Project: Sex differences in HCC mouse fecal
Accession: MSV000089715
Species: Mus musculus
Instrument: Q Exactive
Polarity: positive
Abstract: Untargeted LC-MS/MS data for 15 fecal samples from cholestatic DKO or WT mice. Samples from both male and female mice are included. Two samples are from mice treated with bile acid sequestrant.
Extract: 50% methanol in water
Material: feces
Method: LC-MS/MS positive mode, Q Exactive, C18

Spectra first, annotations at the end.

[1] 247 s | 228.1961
> 79.0545;56 <C6H7+>
> 81.0702;393 <C6H9+>
> 83.0858;346 <C6H11+>
> 85.0649;44 <C5H9O+>
> 91.0543;61 <C7H7+>
> 93.0702;117 <C7H9+>
> 95.0857;999 <C7H11+>
> 97.0650;98 <C6H9O+>
> 97.1013;312 <C7H13+>
> 99.0807;39
> 105.0700;75 <C8H9+>
> 107.0857;83 <C8H11+>
> 109.1013;656 <C8H13+>
> 111.0805;106 <C7H11O+>
> 119.0857;230 <C9H11+>
> 121.1013;71 <C9H13+>
> 123.0808;49 <C8H11O+>
> 123.1170;70 <C9H15+>
> 125.0962;34
> 133.1013;255 <C10H13+ (loss of C3H13NO2)>
> 135.1169;77 <C10H15+ (loss of C3H11NO2)>
> 137.0966;97
> 147.1172;137 <C11H15+ (loss of C2H11NO2)>
> 149.1328;86 <C11H17+ (loss of C2H9NO2)>
> 151.1118;49 <C10H15O+ (loss of C3H11NO)>
> 151.1482;116 <C11H19+ (loss of C2H7NO2)>
> 163.9418;49
> 163.9658;36
> 165.1639;34
> 175.1484;757 <C13H19+ (loss of 2 H2O + NH3)>
> 184.0998;58
> 185.1033;271
> 193.1593;315 <C13H21O+ (loss of H2O + NH3)>
> 210.1847;49 <C13H24NO+ (loss of H2O)>
> 211.1694;74 <C13H23O2+ (loss of NH3)>
> 228.1969;152 <C13H26NO2+ (precursor)>
[2] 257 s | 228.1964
> 79.0545;48 <C6H7+>
> 81.0701;426 <C6H9+>
> 83.0858;384 <C6H11+>
> 85.0650;60 <C5H9O+>
> 91.0545;60 <C7H7+>
> 93.0700;121 <C7H9+>
> 95.0857;999 <C7H11+>
> 97.0649;87 <C6H9O+>
> 97.1014;275 <C7H13+>
> 99.0803;34
> 105.0701;65 <C8H9+>
> 107.0856;64 <C8H11+>
> 109.1014;631 <C8H13+>
> 111.0806;127 <C7H11O+>
> 111.1170;54 <C8H15+>
> 115.0755;30
> 119.0856;241 <C9H11+>
> 121.1014;69 <C9H13+>
> 123.0808;49 <C8H11O+>
> 123.1170;104 <C9H15+>
> 125.0962;39
> 129.0913;53 <C7H13O2+ (loss of C6H13N)>
> 133.1013;196 <C10H13+ (loss of C3H13NO2)>
> 135.1171;75 <C10H15+ (loss of C3H11NO2)>
> 137.0965;89
> 147.1170;147 <C11H15+ (loss of C2H11NO2)>
> 149.1331;104 <C11H17+ (loss of C2H9NO2)>
> 151.1120;49 <C10H15O+ (loss of C3H11NO)>
> 151.1482;124 <C11H19+ (loss of C2H7NO2)>
> 175.1484;787 <C13H19+ (loss of 2 H2O + NH3)>
> 184.0996;40
> 185.1030;210
> 193.1591;368 <C13H21O+ (loss of H2O + NH3)>
> 210.1860;48 <C13H24NO+ (loss of H2O)>
> 211.1694;96 <C13H23O2+ (loss of NH3)>
> 228.1966;150 <C13H26NO2+ (precursor)>
[3] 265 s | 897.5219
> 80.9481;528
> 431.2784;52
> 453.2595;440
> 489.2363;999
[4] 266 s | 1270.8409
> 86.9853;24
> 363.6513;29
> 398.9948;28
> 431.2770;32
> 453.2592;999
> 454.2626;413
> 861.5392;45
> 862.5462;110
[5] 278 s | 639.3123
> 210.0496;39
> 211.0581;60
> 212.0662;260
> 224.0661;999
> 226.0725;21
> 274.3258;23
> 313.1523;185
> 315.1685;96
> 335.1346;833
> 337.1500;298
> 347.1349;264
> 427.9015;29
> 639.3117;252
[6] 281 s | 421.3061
> 80.9481;29
> 81.0702;72 <C6H9+>
> 95.0856;43 <C7H11+>
> 105.0700;24
> 109.1010;37
> 114.0914;228 <C6H12NO+>
> 123.1170;24
> 129.0701;38
> 131.1181;168 <C6H15N2O+>
> 143.0855;24
> 147.0803;103 <C10H11O+>
> 149.1330;23
> 151.0755;54 <C9H11O2+>
> 157.0985;35
> 161.0968;26
> 161.1334;31
> 163.0755;56 <C10H11O2+>
> 165.0907;28
> 171.1165;27
> 175.0755;137 <C11H11O2+>
> 175.1116;40 <C12H15O+>
> 185.0959;26
> 189.1266;32
> 199.1119;34
> 203.1065;30
> 227.1797;68 <C17H23+>
> 245.1900;85 <C17H25O+>
> 247.2072;30
> 253.1551;32
> 255.1742;100
> 263.2007;23
> 273.1860;116 <C18H25O2+>
> 344.2584;148 <C22H34NO2+ (loss of C2H7NO2)>
> 361.2343;64
> 361.2853;53 <C22H37N2O2+ (loss of C2H4O2)>
> 403.2962;999 <C24H39N2O3+ (loss of H2O)>
[7] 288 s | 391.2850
> 107.0856;22
> 121.1013;22
> 147.1171;34
> 149.0236;999 <C8H5O3+>
> 161.1329;35
> 167.0341;75 <C8H7O4+>
> 199.1481;22
> 201.1638;26
> 215.1800;37
> 309.2580;90 <C23H33+ (loss of CH6O4)>
> 319.2425;29
> 327.2685;114 <C23H35O+ (loss of CH2O2 + H2O)>
> 337.2522;70 <C24H33O+ (loss of 3 H2O)>
> 355.2634;149 <C24H35O2+ (loss of 2 H2O)>
> 373.2742;81 <C24H37O3+ (loss of H2O)>
[8] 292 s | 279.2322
> 79.0546;112 <C6H7+>
> 80.9481;356
> 81.0702;983 <C6H9+>
> 83.0860;160 <C6H11+>
> 90.9769;108
> 93.0702;204 <C7H9+>
> 95.0856;999 <C7H11+>
> 97.1018;117 <C7H13+>
> 105.0703;80 <C8H9+>
> 107.0860;179 <C8H11+>
> 109.1013;580 <C8H13+>
> 111.0811;57 <C7H11O+>
> 111.1169;53 <C8H15+>
> 119.0863;97 <C9H11+>
> 121.1013;268 <C9H13+>
> 123.1169;316 <C9H15+>
> 131.0862;119 <C10H11+>
> 133.1016;205 <C10H13+>
> 135.1174;201 <C10H15+>
> 137.1330;136 <C10H17+>
> 145.1017;131 <C11H13+>
> 147.1175;218 <C11H15+>
> 149.0237;266
> 149.1328;102 <C11H17+>
> 151.1490;50 <C11H19+>
> 159.1177;115
> 161.1335;190 <C12H17+>
> 163.1480;66 <C12H19+>
> 165.1277;68 <C11H17O+>
> 173.1330;120
> 179.1433;72 <C12H19O+>
> 187.1475;51
> 209.1559;56
> 243.2123;176
> 261.2216;359 <C18H29O+ (loss of H2O)>
> 279.2320;835 <C18H31O2+ (precursor)>
[9] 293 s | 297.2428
> 79.0545;115 <C6H7+>
> 81.0701;948 <C6H9+>
> 83.0857;153 <C6H11+>
> 85.0650;115 <C5H9O+>
> 91.0544;57 <C7H7+>
> 93.0700;188 <C7H9+>
> 95.0857;999 <C7H11+>
> 97.0650;73 <C6H9O+>
> 97.1013;153 <C7H13+>
> 99.0805;57 <C6H11O+>
> 105.0701;96 <C8H9+>
> 107.0857;204 <C8H11+>
> 109.1014;597 <C8H13+>
> 119.0857;98 <C9H11+>
> 121.1013;293 <C9H13+>
> 123.1170;321 <C9H15+>
> 131.0857;89 <C10H11+>
> 133.1013;145 <C10H13+>
> 135.1170;226 <C10H15+>
> 137.1328;143 <C10H17+>
> 145.1013;91 <C11H13+>
> 147.1170;189 <C11H15+>
> 149.1327;127 <C11H17+>
> 151.1479;46 <C11H19+>
> 159.1171;73 <C12H15+>
> 161.1327;199 <C12H17+>
> 163.1485;54 <C12H19+>
> 165.1275;88 <C11H17O+>
> 173.1323;93
> 175.1481;49
> 179.1434;76 <C12H19O+>
> 187.1484;87
> 243.2112;171 <C18H27+ (loss of 3 H2O)>
> 261.2217;345 <C18H29O+ (loss of 2 H2O)>
> 279.2323;849 <C18H31O2+ (loss of H2O)>
> 297.2429;260 <C18H33O3+ (precursor)>
[10] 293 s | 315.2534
> 79.0545;121 <C6H7+>
> 81.0701;984 <C6H9+>
> 83.0857;157 <C6H11+>
> 85.0650;101 <C5H9O+>
> 91.0544;84 <C7H7+>
> 93.0700;204 <C7H9+>
> 95.0856;999 <C7H11+>
> 97.0650;59 <C6H9O+>
> 97.1014;138 <C7H13+>
> 99.0806;55 <C6H11O+>
> 105.0700;90 <C8H9+>
> 107.0857;204 <C8H11+>
> 109.1013;661 <C8H13+>
> 119.0857;135 <C9H11+>
> 121.1013;275 <C9H13+>
> 123.1170;344 <C9H15+>
> 131.0857;85 <C10H11+>
> 133.1013;155 <C10H13+>
> 135.1170;240 <C10H15+>
> 137.1326;130 <C10H17+>
> 145.1013;88 <C11H13+>
> 147.1169;198 <C11H15+>
> 149.1327;106 <C11H17+>
> 151.1119;54 <C10H15O+>
> 155.1068;84 <C9H15O2+>
> 159.1170;75 <C12H15+>
> 161.1327;209 <C12H17+>
> 165.1276;93 <C11H17O+>
> 173.1172;102 <C9H17O3+>
> 173.1327;99 <C13H17+>
> 179.1432;93
> 187.1483;68
> 243.2113;156 <C18H27+ (loss of H8O4)>
> 261.2217;352 <C18H29O+ (loss of 3 H2O)>
> 279.2322;731 <C18H31O2+ (loss of 2 H2O)>
> 297.2428;148 <C18H33O3+ (loss of H2O)>
[11] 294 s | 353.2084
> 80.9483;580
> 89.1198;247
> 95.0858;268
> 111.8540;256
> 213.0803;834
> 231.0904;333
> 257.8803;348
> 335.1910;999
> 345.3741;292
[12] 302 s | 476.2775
> 79.0545;39
> 81.0702;135 <C6H9+>
> 83.0858;27
> 91.0545;27
> 93.0701;81 <C7H9+>
> 95.0856;138 <C7H11+>
> 105.0702;21
> 107.0856;46 <C8H11+>
> 109.1014;81 <C8H13+>
> 119.0861;28
> 121.1014;72 <C9H13+>
> 123.1171;24
> 133.1012;21
> 135.1169;38
> 304.2642;22
> 335.2585;999 <C21H35O3+>
> 435.2486;123
[13] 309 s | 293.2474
> 79.0546;46 <C6H7+>
> 81.0701;999 <C6H9+>
> 83.0859;56 <C6H11+>
> 93.0702;131 <C7H9+>
> 95.0856;890 <C7H11+>
> 97.0653;40
> 97.1012;73 <C7H13+>
> 105.0701;54 <C8H9+>
> 107.0856;138 <C8H11+>
> 109.1012;400 <C8H13+>
> 117.0697;41 <C9H9+>
> 119.0857;80 <C9H11+>
> 121.1011;122 <C9H13+>
> 123.0796;47
> 123.1170;272 <C9H15+>
> 131.0860;60 <C10H11+>
> 133.1016;96 <C10H13+>
> 135.1169;129 <C10H15+>
> 137.1326;157 <C10H17+>
> 139.1110;44 <C9H15O+>
> 145.1011;81 <C11H13+>
> 149.1325;99 <C11H17+>
> 151.1118;53 <C10H15O+>
> 151.1483;100 <C11H19+>
> 159.1171;84 <C12H15+>
> 161.1328;75 <C12H17+>
> 163.1118;78 <C11H15O+>
> 173.1326;147
> 177.1271;85 <C12H17O+>
> 189.1872;42
> 191.1430;69 <C13H19O+>
> 243.2105;130 <C18H27+ (loss of CH6O2)>
> 261.2218;122 <C18H29O+ (loss of CH4O)>
> 293.2478;190 <C19H33O2+ (precursor)>
[14] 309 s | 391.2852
> 145.1015;33 <C11H13+>
> 147.1172;32 <C11H15+>
> 149.0235;999 <C8H5O3+>
> 161.1323;33 <C12H17+>
> 167.0341;81 <C8H7O4+>
> 215.1798;53 <C16H23+>
> 309.2581;111 <C23H33+ (loss of CH6O4)>
> 327.2688;97 <C23H35O+ (loss of CH2O2 + H2O)>
> 337.2534;42 <C24H33O+ (loss of 3 H2O)>
> 355.2637;125 <C24H35O2+ (loss of 2 H2O)>
> 373.2734;74 <C24H37O3+ (loss of H2O)>
[15] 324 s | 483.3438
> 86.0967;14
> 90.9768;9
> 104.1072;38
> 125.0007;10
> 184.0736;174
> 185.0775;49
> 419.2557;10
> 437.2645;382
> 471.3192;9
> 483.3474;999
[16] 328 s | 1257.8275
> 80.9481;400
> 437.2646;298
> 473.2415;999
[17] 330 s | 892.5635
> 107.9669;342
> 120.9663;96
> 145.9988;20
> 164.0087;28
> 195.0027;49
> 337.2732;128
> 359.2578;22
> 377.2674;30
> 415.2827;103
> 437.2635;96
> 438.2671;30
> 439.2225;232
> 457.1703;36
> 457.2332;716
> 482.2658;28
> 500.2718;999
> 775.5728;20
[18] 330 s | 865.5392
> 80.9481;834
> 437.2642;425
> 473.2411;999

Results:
1 (228.1961): The ion is C13H26NO2+.
2 (228.1964): The ion is C13H26NO2+.
3 (897.5219): No annotation.
4 (1270.8409): No confident match or formula.
5 (639.3123): No confident match or formula.
6 (421.3061): Ion C24H41N2O4+, likely [M+H]+ of C24H40N2O4; structure open.
7 (391.2850): Ion C24H39O4+, likely [M+H]+ of C24H38O4; structure open.
Structure candidates for C24H38O4 [M+H]+, most likely first: 42% 12-Ketolithocholic acid, CC(CCC(=O)O)C1CCC2C3CCC4CC(O)CCC4(C)C3CC(=O)C12C | 5% Dioctyl Phthalate, CCCCCCCCOC(=O)c1ccccc1C(=O)OCCCCCCCC | 4% Di-n-2-propylpentylphthalate, CCCC(CCC)COC(=O)c1ccccc1C(=O)OCC(CCC)CCC | 49% none of these
8 (279.2322): The ion is C18H31O2+. May be an in-source fragment.
9 (297.2428): The ion is C18H33O3+.
10 (315.2534): Ion C18H35O4+, likely [M+H]+ of C18H34O4; structure open.
Structure candidates for C18H34O4 [M+H]+, most likely first: 10% 18-hydroxy-(9,10)-epoxy-octadecanoate, O=C(O)CCCCCCCC1OC1CCCCCCCCO | 90% none of these
11 (353.2084): No annotation.
12 (476.2775): Lipid: LPE 18:3 (C23H42NO7P, [M+H]+).
13 (293.2474): Ion C19H33O2+, likely [M+H]+ of C19H32O2; structure open. Class: Fatty Acyls.
14 (391.2852): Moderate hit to 12-Ketolithocholic acid, CC(CCC(=O)O)C1CCC2C3CCC4CC(O)CCC4(C)C3CC(=O)C12C; C24H38O4 as [M+H]+. The formula is firmer than the structure.
15 (483.3438): No confident match or formula.
16 (1257.8275): No confident match or formula.
17 (892.5635): Unknown.
18 (865.5392): Not annotated.
